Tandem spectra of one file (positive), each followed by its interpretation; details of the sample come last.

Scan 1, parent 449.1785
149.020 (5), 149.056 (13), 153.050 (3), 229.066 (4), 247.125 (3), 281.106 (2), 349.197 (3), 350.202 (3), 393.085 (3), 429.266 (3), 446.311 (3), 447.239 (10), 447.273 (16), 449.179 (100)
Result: No annotation. RT 219 s.

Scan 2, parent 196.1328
85.060 (3), 95.081 (3), 123.115 (3, C9H15+), 135.038 (4), 135.117 (3, C10H15+), 137.014 (4), 137.059 (4, C8H9O2+), 140.060 (4), 149.126 (6), 150.126 (29, C10H16N+), 151.130 (3), 160.123 (3), 191.055 (3), 196.132 (100, C11H18NO2+ precursor)
Result: Composition C11H18NO2+; not identified further. Estimated probability 0.99. RT 223 s.

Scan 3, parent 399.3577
109.096 (5), 143.101 (3), 193.092 (3), 211.171 (3), 227.143 (4), 239.236 (4), 265.222 (4), 296.296 (100, C19H38NO+), 297.297 (9), 301.276 (4), 383.342 (3), 397.242 (11), 397.323 (7), 399.357 (12, C23H47N2O3+ precursor)
Result: C23H47N2O3+; most likely C23H46N2O3 as [M+H]+. No structure assigned. Estimated probability 0.93. RT 266 s.
Ranked candidates for C23H46N2O3 [M+H]+: pendecamaine, CCCCCCCCCCCCCCCC(=O)NCCC[N+](C)(C)CC(=O)[O-] 0.47; other 0.53

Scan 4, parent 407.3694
121.099 (9, C9H13+), 133.096 (6), 137.131 (5, C10H17+), 147.112 (4), 161.132 (9, C12H17+), 191.179 (4, C14H23+), 203.179 (43, C15H23+), 204.183 (4), 205.197 (4), 217.194 (16, C16H25+), 218.198 (6), 243.211 (5, C18H27+), 405.176 (7), 407.369 (100, C30H47+ precursor)
Result: Composition C30H47+; not identified further. Estimated probability 0.99. RT 387 s.

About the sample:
Species: Homo sapiens
Mass spectrometer: maXis
Study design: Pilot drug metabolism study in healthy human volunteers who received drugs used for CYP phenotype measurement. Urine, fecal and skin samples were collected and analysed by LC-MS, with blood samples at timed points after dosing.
Material: skin
Clinical group: healthy
Dataset: DrugMetabolism
